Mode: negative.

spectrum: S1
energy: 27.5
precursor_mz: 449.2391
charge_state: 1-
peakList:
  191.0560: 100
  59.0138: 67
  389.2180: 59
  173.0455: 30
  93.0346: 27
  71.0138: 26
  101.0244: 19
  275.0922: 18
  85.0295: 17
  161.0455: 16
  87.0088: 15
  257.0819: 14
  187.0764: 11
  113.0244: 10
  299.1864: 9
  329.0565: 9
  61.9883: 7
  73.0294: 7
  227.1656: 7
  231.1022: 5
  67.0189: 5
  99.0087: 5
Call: Likely formula C19H34O8 ([M+CH3COO]-, ion C21H37O10-).
Annotated peaks: 59.0138: C2H3O2- | 67.0189: C4H3O- | 71.0138: C3H3O2- | 73.0294: C3H5O2- | 85.0295: C4H5O2- | 87.0088: C3H3O3- | 93.0346: C6H5O- | 99.0087: C4H3O3- | 101.0244: C4H5O3- | 113.0244: C5H5O3- | 161.0455: C6H9O5- | 173.0455: C7H9O5- | 187.0764: C12H11O2- | 191.0560: C7H11O6- | 227.1656: C13H23O3- | 299.1864: C16H27O5- | 389.2180: C19H33O8- (loss of C2H4O2)

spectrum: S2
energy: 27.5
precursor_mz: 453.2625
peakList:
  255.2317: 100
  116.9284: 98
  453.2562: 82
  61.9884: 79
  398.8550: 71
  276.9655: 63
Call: No annotation.

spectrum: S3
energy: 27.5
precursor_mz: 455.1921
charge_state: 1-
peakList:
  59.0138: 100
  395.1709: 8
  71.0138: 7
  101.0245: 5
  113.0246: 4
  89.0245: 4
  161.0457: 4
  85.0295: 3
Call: The ion is C22H31O10-.
Annotated peaks: 59.0138: C2H3O2- | 71.0138: C3H3O2- | 89.0245: C3H5O3- | 101.0245: C4H5O3- | 113.0246: C5H5O3- | 395.1709: C20H27O8- (loss of C2H4O2)
Chance of each structure for C20H28O8 [M+CH3COO]-: Lobetyolin, CC=CC#CC#CC(O)C(C=CCCCO)OC1OC(CO)C(O)C(O)C1O: 0.10 | Cc1cc2c(c(C)c1CCO)C(=O)C(C)C2OC1OC(CO)C(O)C(O)C1O: 0.09 | Pteroside C, Cc1cc2c(c(C)c1CCOC1OC(CO)C(O)C(O)C1O)C(=O)C(C)C2O: 0.05 | OCCC(O)CCC=CC#CC#CC=CCOC1OC(CO)C(O)C(O)C1O: 0.03 | none of these: 0.73

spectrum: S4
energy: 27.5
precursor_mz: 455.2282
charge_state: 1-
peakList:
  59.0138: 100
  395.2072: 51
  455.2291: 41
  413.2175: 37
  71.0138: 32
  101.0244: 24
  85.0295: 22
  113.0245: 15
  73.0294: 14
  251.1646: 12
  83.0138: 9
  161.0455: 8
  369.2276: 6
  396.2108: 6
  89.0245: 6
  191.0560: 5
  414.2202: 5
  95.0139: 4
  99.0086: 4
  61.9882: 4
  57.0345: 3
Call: The ion is C23H35O9-.
Annotated peaks: 59.0138: C2H3O2- | 71.0138: C3H3O2- | 73.0294: C3H5O2- | 83.0138: C4H3O2- | 85.0295: C4H5O2- | 89.0245: C3H5O3- | 95.0139: C5H3O2- | 99.0086: C4H3O3- | 101.0244: C4H5O3- | 113.0245: C5H5O3- | 161.0455: C6H9O5- | 191.0560: C7H11O6- | 395.2072: C21H31O7- (loss of C2H4O2) | 455.2291: C23H35O9- precursor

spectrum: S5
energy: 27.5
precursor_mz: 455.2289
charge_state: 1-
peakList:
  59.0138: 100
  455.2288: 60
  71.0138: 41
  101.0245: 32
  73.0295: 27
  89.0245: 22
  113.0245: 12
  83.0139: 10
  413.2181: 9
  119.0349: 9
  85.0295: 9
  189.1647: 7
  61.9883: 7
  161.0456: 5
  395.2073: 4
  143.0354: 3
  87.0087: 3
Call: Likely formula C23H36O9 ([M-H]-, ion C23H35O9-).
Annotated peaks: 59.0138: C2H3O2- | 71.0138: C3H3O2- | 73.0295: C3H5O2- | 83.0139: C4H3O2- | 85.0295: C4H5O2- | 89.0245: C3H5O3- | 101.0245: C4H5O3- | 113.0245: C5H5O3- | 119.0349: C4H7O4- | 161.0456: C6H9O5- | 189.1647: C14H21- | 413.2181: C21H33O8- (loss of C2H2O) | 455.2288: C23H35O9- precursor

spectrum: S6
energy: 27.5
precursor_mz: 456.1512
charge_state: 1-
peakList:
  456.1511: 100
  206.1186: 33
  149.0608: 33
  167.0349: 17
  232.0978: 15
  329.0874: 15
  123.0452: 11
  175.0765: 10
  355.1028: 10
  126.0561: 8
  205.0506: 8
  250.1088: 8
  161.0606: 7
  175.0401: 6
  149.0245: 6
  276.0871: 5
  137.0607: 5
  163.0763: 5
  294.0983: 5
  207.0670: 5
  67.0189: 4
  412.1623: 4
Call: Likely formula C20H27NO11 ([M-H]-, ion C20H26NO11-).
Annotated peaks: 67.0189: C4H3O- | 123.0452: C7H7O2- | 126.0561: C6H8NO2- | 137.0607: C8H9O2- | 149.0245: C8H5O3- | 149.0608: C9H9O2- | 161.0606: C10H9O2- | 163.0763: C10H11O2- | 167.0349: C8H7O4- | 175.0401: C10H7O3- | 175.0765: C11H11O2- | 205.0506: C11H9O4- | 206.1186: C12H16NO2- | 207.0670: C11H11O4- | 232.0978: C13H14NO3- | 250.1088: C13H16NO4- | 294.0983: C14H16NO6- | 412.1623: C19H26NO9- (loss of CO2) | 456.1511: C20H26NO11- precursor

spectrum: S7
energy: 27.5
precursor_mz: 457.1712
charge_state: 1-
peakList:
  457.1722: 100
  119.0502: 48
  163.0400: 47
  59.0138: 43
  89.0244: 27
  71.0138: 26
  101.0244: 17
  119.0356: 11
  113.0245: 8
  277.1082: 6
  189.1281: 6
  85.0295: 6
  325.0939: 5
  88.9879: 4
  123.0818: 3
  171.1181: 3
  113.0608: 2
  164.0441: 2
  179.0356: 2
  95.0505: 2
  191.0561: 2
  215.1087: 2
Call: Likely formula C21H30O11 ([M-H]-, ion C21H29O11-).
Annotated peaks: 59.0138: C2H3O2- | 71.0138: C3H3O2- | 85.0295: C4H5O2- | 88.9879: C2HO4- | 89.0244: C3H5O3- | 95.0505: C6H7O- | 101.0244: C4H5O3- | 113.0245: C5H5O3- | 113.0608: C6H9O2- | 119.0356: C4H7O4- | 119.0502: C8H7O- | 123.0818: C8H11O- | 163.0400: C9H7O3- | 171.1181: C13H15- | 179.0356: C9H7O4- | 189.1281: C13H17O- | 191.0561: C7H11O6- | 215.1087: C14H15O2- | 277.1082: C15H17O5- | 325.0939: C15H17O8- | 457.1722: C21H29O11- precursor

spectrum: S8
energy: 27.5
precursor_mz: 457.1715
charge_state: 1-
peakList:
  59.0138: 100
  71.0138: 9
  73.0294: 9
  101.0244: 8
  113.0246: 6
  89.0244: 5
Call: The ion is C21H29O11-.
Annotated peaks: 59.0138: C2H3O2- | 71.0138: C3H3O2- | 73.0294: C3H5O2- | 89.0244: C3H5O3- | 101.0244: C4H5O3- | 113.0246: C5H5O3-

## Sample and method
Source given for the study: Zanthoxylum armatum
Acquired on: Q Exactive
Study: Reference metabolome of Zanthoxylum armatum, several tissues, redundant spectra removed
